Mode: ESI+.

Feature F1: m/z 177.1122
strong (>30%): 97.065 [C6H9O+ (C2H8O3 lost)] 141.091 [C8H13O2+ (2 H2O lost)]
medium (5-30%): 81.070 [C6H9+ (C2H8O4 lost)] 95.086 [C7H11+ (CH6O4 lost)] 119.049 123.081 128.951 146.961
weak (<5%): 55.018 55.935 58.066 113.060 135.945 141.055 142.094 149.023 153.956 159.065
Annotation: Likely formula C8H16O4 ([M+H]+, ion C8H17O4+). Elutes at 0.7 min.
Structure candidates for C8H16O4 [M+H]+, most likely first: CC(O)C1(O)CCC(O)OC1C (in silico), p=0.18; 2,3-Dihydropyrenophorolic acid, CC(O)CCC(O)CCC(=O)O, p=0.04; none of these, p=0.78

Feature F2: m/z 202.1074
strong (>30%): 125.060 [C7H9O2+ (C2H7NO2 lost)] 139.075 [C8H11O2+ (CH5NO2 lost)] 149.060 [C9H9O2+ (2 H2O + NH3 lost)] 167.071 [C9H11O3+ (H2O + NH3 lost)] 185.081 [C9H13O4+ (NH3 lost)]
medium (5-30%): 71.050 [C4H7O+] 79.054 [C6H7+] 81.070 [C6H9+] 83.049 [C5H7O+] 84.960 85.029 [C4H5O2+] 93.070 [C7H9+] 95.049 [C6H7O+] 95.086 [C7H11+] 97.065 [C6H9O+] 99.044 [C5H7O2+] 101.060 [C5H9O2+] 107.049 [C7H7O+ (C2H9NO3 lost)] 107.086 [C8H11+ (CH5NO4 lost)] 109.065 [C7H9O+ (C2H7NO3 lost)] 111.044 [C6H7O2+ (C3H9NO2 lost)] 111.081 [C7H11O+ (C2H5NO3 lost)] 118.047 119.085 121.065 [C8H9O+ (CH7NO3 lost)] 121.101 123.080 125.096 137.096 141.055 [C7H9O3+ (C2H7NO lost)] 155.071 [C8H11O3+ (CH5NO lost)] 165.091 167.107 169.050 183.102 202.109 [C9H16NO4+ precursor]
Annotation: Ion formula C9H16NO4+; adduct and structure open. Elutes at 0.9 min.

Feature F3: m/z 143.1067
strong (>30%): 71.050 [C4H7O+ (C4H8O lost)] 85.065 [C5H9O+ (C3H6O lost)] 107.086 [C8H11+ (2 H2O lost)] 125.096
medium (5-30%): 55.055 [C4H7+ (C4H8O2 lost)] 57.070 [C4H9+ (C4H6O2 lost)] 69.034 [C4H5O+ (C4H10O lost)] 73.065 [C4H9O+ (C4H6O lost)] 81.070 [C6H9+ (C2H6O2 lost)] 83.049 [C5H7O+ (C3H8O lost)] 83.086 [C6H11+ (C2H4O2 lost)] 84.960 97.101 [C7H13+ (CH2O2 lost)] 143.107 [C8H15O2+ precursor]
weak (<5%): 59.050 67.055 [C5H7+ (C3H8O2 lost)] 69.070 72.053 79.018 79.055 88.023 97.065 102.970 108.089 120.024 126.100
Annotation: Likely formula C8H14O2 ([M+H]+, ion C8H15O2+). Elutes at 0.9 min.

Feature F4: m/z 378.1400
strong (>30%): 140.047 [C7H8O3+•] 155.070 [C8H11O3+] 199.060 [C9H11O5+]
medium (5-30%): 85.029 [C4H5O2+] 95.049 [C6H7O+] 123.044 [C7H7O2+] 137.060 [C8H9O2+] 181.049 [C9H9O4+]
weak (<5%): 97.028 145.049 180.087 [C6H14NO5+] 181.086 [C10H13O3+] 200.063
Annotation: [M+NH4]+ of C15H20O10: Glucosyringic acid, COc1cc(C(=O)O)cc(OC)c1OC1OC(CO)C(O)C(O)C1O, or an isomer much like it. Class: Tannins. Elutes at 1.0 min.
Structure candidates for C15H20O10 [M+NH4]+, most likely first: Glucosyringic acid, COc1cc(C(=O)O)cc(OC)c1OC1OC(CO)C(O)C(O)C1O, p=0.40; Benzoic acid + 1O, 2MeO, O-Hex, COc1cc(C(=O)OC2OC(CO)C(O)C(O)C2O)cc(OC)c1O, p=0.12; none of these, p=0.48

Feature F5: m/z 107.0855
strong (>30%): 79.054 [C6H7+ (C2H4 lost)] 91.054 [C7H7+ (CH4 lost)] 105.070 107.086 [C8H11+ precursor]
medium (5-30%): 65.039 [C5H5+ (C3H6 lost)] 67.055 [C5H7+ (C3H4 lost)] 95.049
weak (<5%): 56.965 87.004 92.063 97.008
Annotation: Ion formula C8H11+; adduct and structure open. Elutes at 1.0 min.

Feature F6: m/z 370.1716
strong (>30%): 85.029 [C4H5O2+] 103.039 [C4H7O3+] 127.039 [C6H7O3+] 145.050 [C6H9O4+] 163.061 [C6H11O5+]
medium (5-30%): 97.029 [C5H5O2+] 99.044 [C5H7O2+] 114.092 140.068 181.084 187.060 [C8H11O5+] 211.093 213.110 307.104 [C12H19O9+ (C2H9NO lost)]
weak (<5%): 135.117 [C10H15+] 175.149 176.128 [C8H18NO3+] 183.100 208.802 274.039
Annotation: Likely formula C14H24O10 ([M+NH4]+, ion C14H28NO10+). Elutes at 1.1 min.
Structure candidates for C14H24O10 [M+NH4]+, most likely first: CCOC1OC(COC(=O)CC(C)(O)CC(=O)O)C(O)C(O)C1O, p=0.23; CCOC1OC(CO)C(OC(=O)CC(C)(O)CC(=O)O)C(O)C1O, p=0.07; none of these, p=0.70

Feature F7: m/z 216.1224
strong (>30%): 95.049 [C6H7O+] 99.044 [C5H7O2+] 181.086 [C10H13O3+ (H2O + NH3 lost)]
medium (5-30%): 55.055 [C4H7+] 71.050 [C4H7O+] 81.070 [C6H9+] 83.049 [C5H7O+] 84.960 93.070 [C7H9+] 95.086 [C7H11+] 97.065 [C6H9O+] 101.060 [C5H9O2+] 107.086 [C8H11+] 109.065 [C7H9O+] 109.101 [C8H13+] 111.080 [C7H11O+] 113.060 [C6H9O2+] 121.065 [C8H9O+ (C2H9NO3 lost)] 123.081 125.096 135.081 [C9H11O+ (CH7NO3 lost)] 137.096 [C9H13O+ (CH5NO3 lost)] 139.076 [C8H11O2+ (C2H7NO2 lost)] 141.054 [C7H9O3+ (C3H9NO lost)] 151.075 [C9H11O2+ (CH7NO2 lost)] 153.091 [C9H13O2+ (CH5NO2 lost)] 155.070 [C8H11O3+ (C2H7NO lost)] 163.076 [C10H11O2+ (2 H2O + NH3 lost)] 175.028 179.107 183.060 199.097 [C10H15O4+ (NH3 lost)]
weak (<5%): 56.965 69.034 [C4H5O+] 79.055 [C6H7+] 155.107 [C9H15O2+ (CH3NO2 lost)]
Annotation: Likely formula C10H14O4 ([M+NH4]+, ion C10H18NO4+). Elutes at 1.1 min.
Structure candidates for C10H14O4 [M+NH4]+, most likely first: 1-(2-methyl-5-oxooxolan-2-yl)pentane-1,4-dione, CC(=O)CCC(=O)C1(C)CCC(=O)O1, p=0.23; CC1C2OC3(C)CC(=O)C1CC3(O)O2, p=0.03; none of these, p=0.74

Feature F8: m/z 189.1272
strong (>30%): 125.096 137.060 146.060 147.117 [C11H15+ (C2H2O lost)] 171.117 [C13H15+ (H2O lost)] 173.081 189.127 [C13H17O+ precursor]
medium (5-30%): 55.055 [C4H7+] 56.965 67.055 [C5H7+] 81.070 [C6H9+] 83.086 [C6H11+] 84.960 88.953 93.070 [C7H9+ (C6H8O lost)] 97.101 [C7H13+ (C6H4O lost)] 99.044 105.070 [C8H9+ (C5H8O lost)] 107.086 [C8H11+ (C5H6O lost)] 109.065 [C7H9O+ (C6H8 lost)] 111.081 [C7H11O+ (C6H6 lost)] 117.039 118.065 119.086 [C9H11+ (C4H6O lost)] 121.966 127.075 131.085 [C10H11+ (C3H6O lost)] 135.081 [C9H11O+ (C4H6 lost)] 144.081 145.101 [C11H13+ (C2H4O lost)] 147.064 153.091 155.070 156.094 [C12H12+•] 165.982 171.065
Annotation: Ion formula C13H17O+; adduct and structure open. Elutes at 1.2 min.

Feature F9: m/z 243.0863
strong (>30%): 140.047 [C7H8O3+•] 155.070 [C8H11O3+ (C3H4O3 lost)] 181.050 [C9H9O4+ (C2H6O2 lost)] 215.059
medium (5-30%): 61.029 [C2H5O2+] 81.070 [C6H9+] 91.054 [C7H7+] 95.049 [C6H7O+] 99.044 [C5H7O2+] 102.092 109.065 [C7H9O+] 123.044 [C7H7O2+] 133.029 [C8H5O2+] 137.060 [C8H9O2+] 145.017 149.097 153.092 [C9H13O2+ (C2H2O4 lost)] 163.028 165.055 [C9H9O3+ (C2H6O3 lost)] 179.070 [C10H11O3+ (CH2O2 + H2O lost)] 180.042 185.049 193.050 [C10H9O4+ (CH6O2 lost)] 193.139 195.065 [C10H11O4+ (CH4O2 lost)] 197.049 197.081 [C10H13O4+ (CH2O2 lost)] 203.059 207.065 [C11H11O4+ (2 H2O lost)] 207.138 225.076 [C11H13O5+ (H2O lost)] 233.070 243.086 [C11H15O6+ precursor]
weak (<5%): 107.086 [C8H11+] 173.081 [C8H13O4+ (C3H2O2 lost)] 207.102
Annotation: Likely formula C11H14O6 ([M+H]+, ion C11H15O6+). Class: Organooxygen compounds. Elutes at 1.2 min.
Structure candidates for C11H14O6 [M+H]+, most likely first: 2,3-dihydroxy-1-(4-hydroxy-3,5-dimethoxyphenyl)propan-1-one, COc1cc(C(=O)C(O)CO)cc(OC)c1O, p=0.48; methyl 2-hydroxy-2-(4-hydroxy-3,5-dimethoxyphenyl)acetate, COC(=O)C(O)c1cc(OC)c(O)c(OC)c1, p=0.04; none of these, p=0.48

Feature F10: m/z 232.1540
strong (>30%): 72.081 74.097 84.960 95.049 [C6H7O+] 99.044 [C5H7O2+] 109.065 [C7H9O+] 111.080 [C7H11O+] 113.060 [C6H9O2+] 127.075 [C7H11O2+] 137.060 [C8H9O2+ (C3H13NO2 lost)] 139.076 [C8H11O2+ (C3H11NO2 lost)] 151.076 [C9H11O2+ (C2H11NO2 lost)] 158.928 169.086 [C9H13O3+ (C2H9NO lost)] 176.938 179.107 [C11H15O2+ (2 H2O + NH3 lost)] 197.082 204.933 208.955 215.092 227.972
medium (5-30%): 56.965 60.045 93.070 [C7H9+] 95.086 [C7H11+] 97.065 [C6H9O+] 101.060 [C5H9O2+] 105.070 [C8H9+] 107.086 [C8H11+] 125.096 151.112 [C10H15O+ (CH7NO3 lost)] 155.070 [C8H11O3+ (C3H11NO lost)] 174.129 179.071 197.117 [C11H17O3+ (H2O + NH3 lost)] 222.944
Annotation: Ion formula C11H22NO4+; adduct and structure open. Elutes at 1.2 min.

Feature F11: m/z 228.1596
strong (>30%): 123.081 165.091 [C10H13O2+ (C2H9NO lost)]
medium (5-30%): 55.055 [C4H7+] 67.055 [C5H7+] 73.029 [C3H5O2+] 81.070 [C6H9+] 84.960 85.065 [C5H9O+] 93.070 [C7H9+] 95.049 [C6H7O+] 95.086 [C7H11+] 99.044 [C5H7O2+] 107.086 [C8H11+] 109.065 [C7H9O+] 109.101 [C8H13+] 111.080 [C7H11O+] 121.101 125.060 [C7H9O2+] 125.096 140.047 149.096 [C10H13O+ (C2H9NO2 lost)] 151.075 [C9H11O2+ (C3H11NO lost)] 151.112 [C10H15O+ (C2H7NO2 lost)] 155.070 [C8H11O3+ (C4H11N lost)] 163.940 167.070 167.107 [C10H15O2+ (C2H7NO lost)] 181.050 181.951 183.101 [C10H15O3+ (C2H7N lost)] 185.048 187.028 193.086 203.060 209.081
weak (<5%): 131.086 [C10H11+ (C2H11NO3 lost)]
Annotation: Likely formula C12H18O3 ([M+NH4]+, ion C12H22NO3+). Elutes at 1.3 min.

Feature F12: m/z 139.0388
strong (>30%): 111.044 [C6H7O2+ (CO lost)]
medium (5-30%): 56.965 65.039 [C5H5+ (C2H2O3 lost)] 93.034 [C6H5O+ (CH2O2 lost)] 97.065 116.012 116.966 125.018 139.039 [C7H7O3+ precursor]
weak (<5%): 93.070 94.065 112.047 112.076 122.060
Annotation: Likely formula C7H6O3 ([M+H]+, ion C7H7O3+). Elutes at 1.3 min.
Structure candidates for C7H6O3 [M+H]+, most likely first: 3,4-Dihydroxybenzaldehyde, O=Cc1ccc(O)c(O)c1, p=0.18; 3,5-Dihydroxybenzaldehyde, O=Cc1cc(O)cc(O)c1, p=0.07; 2,3-Dihydroxybenzaldehyde, O=Cc1cccc(O)c1O, p=0.05; 2,5-Dihydroxybenzaldehyde, O=Cc1cc(O)ccc1O, p=0.03; none of these, p=0.67

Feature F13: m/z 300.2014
strong (>30%): 89.060 [C4H9O2+ from *CCOCCO] 133.086 [C6H13O3+ from *CCOCCOCCO] 283.175 [C12H27O7+ (NH3 lost)]
medium (5-30%): 87.044 [C4H7O2+] 177.113
weak (<5%): 107.070 195.123 239.149 281.136 284.179
Annotation: Best structure, with high confidence: Hexaethylene glycol, OCCOCCOCCOCCOCCOCCO (C12H26O7, [M+NH4]+). Class: Organooxygen compounds. Elutes at 1.3 min.
Structure candidates for C12H26O7 [M+NH4]+, most likely first: Hexaethylene glycol, OCCOCCOCCOCCOCCOCCO, p=0.94; none of these, p=0.06

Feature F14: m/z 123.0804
strong (>30%): 79.018 [C5H3O+ (C3H8 lost)] 88.023
medium (5-30%): 56.965 67.055 [C5H7+ (C3H4O lost)] 70.013 81.070 [C6H9+ (C2H2O lost)] 95.086 [C7H11+ (CO lost)] 123.080
weak (<5%): 79.054 93.070 95.049 97.029
Annotation: Likely formula C8H10O ([M+H]+, ion C8H11O+). Elutes at 1.3 min.

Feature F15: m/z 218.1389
strong (>30%): 183.102 [C10H15O3+ (H2O + NH3 lost)]
medium (5-30%): 87.044 [C4H7O2+] 99.044 [C5H7O2+] 123.080 125.060 [C7H9O2+ (C3H11NO2 lost)] 127.075 [C7H11O2+ (C3H9NO2 lost)] 137.096 [C9H13O+ (CH7NO3 lost)] 141.091 [C8H13O2+ (C2H7NO2 lost)] 155.107 [C9H15O2+ (CH5NO2 lost)] 165.091 [C10H13O2+ (2 H2O + NH3 lost)] 194.943
weak (<5%): 93.070 95.086 119.086 147.080 172.953 184.106
Annotation: Likely formula C10H16O4 ([M+NH4]+, ion C10H20NO4+). Elutes at 1.3 min.
Structure candidates for C10H16O4 [M+NH4]+, most likely first: 6,9-dioxo-decanoic acid, CC(=O)CCC(=O)CCCCC(=O)O, p=0.18; none of these, p=0.82

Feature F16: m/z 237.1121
strong (>30%): 87.044 [C4H7O2+] 237.110 [C13H17O4+ precursor]
medium (5-30%): 95.049 [C6H7O+] 131.071 [C6H11O3+] 213.043 213.923 219.101 [C13H15O3+ (H2O lost)]
weak (<5%): 81.070 84.960 90.977 95.085 97.065 99.044 107.086 109.065 121.065 131.085 133.101 149.097 155.107 163.076 172.953 177.092 191.106 197.049 215.060 219.065
Annotation: Ion formula C13H17O4+; adduct and structure open. Elutes at 1.3 min.

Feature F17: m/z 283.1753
strong (>30%): 89.060 [C4H9O2+ from *CCOCCO] 133.086 [C6H13O3+ from *CCOCCOCCO]
medium (5-30%): 177.112 [C8H17O4+ from *CCOCCOCCOCCO]
weak (<5%): 87.044 [C4H7O2+] 107.070 225.111 265.141
Annotation: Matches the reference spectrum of Hexaethylene glycol. Formula C12H26O7, ion [M+H]+, structure O(CCOCCOCCO)CCOCCOCCO. Class: Organooxygen compounds. Elutes at 1.4 min.

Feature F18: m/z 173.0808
strong (>30%): 81.070 [C6H9+ (C2H4O4 lost)] 109.065 [C7H9O+ (CH2O2 + H2O lost)] 137.060 [C8H9O2+ (2 H2O lost)]
medium (5-30%): 56.965 93.070 [C7H9+ (CH4O4 lost)] 95.086 [C7H11+ (CH2O4 lost)] 97.065 [C6H9O+ (C2H4O3 lost)] 99.044 [C5H7O2+ (C3H6O2 lost)] 111.044 [C6H7O2+ (C2H6O2 lost)] 122.019 127.075 [C7H11O2+ (CH2O2 lost)] 130.046 132.003 138.026 150.014 155.070 [C8H11O3+ (H2O lost)] 155.107 173.081 [C8H13O4+ precursor]
weak (<5%): 55.018 55.055 67.055 [C5H7+] 71.049 79.054 [C6H7+ (C2H6O4 lost)] 83.049 [C5H7O+ (C3H6O3 lost)] 85.029 [C4H5O2+ (C4H8O2 lost)] 85.065 [C5H9O+ (C3H4O3 lost)] 91.054 95.049 [C6H7O+ (C2H6O3 lost)] 109.101 119.049 129.039 137.096 138.043 138.063 147.031 148.977
Annotation: Ion formula C8H13O4+; adduct and structure open. Elutes at 1.4 min.

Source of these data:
Organism or sample type: Homo sapiens
Mass spectrometer: Q Exactive
Study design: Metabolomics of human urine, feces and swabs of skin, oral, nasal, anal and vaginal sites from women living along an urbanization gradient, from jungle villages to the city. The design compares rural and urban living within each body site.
This injection: extract: ethanol-water (9:1); material: nasal cavity; method: C18 positive ESI, Q Exactive; clinical group: healthy
Project: Amerindians UrbanizationGradient
Tags: feces, urine, skin, urban
MassIVE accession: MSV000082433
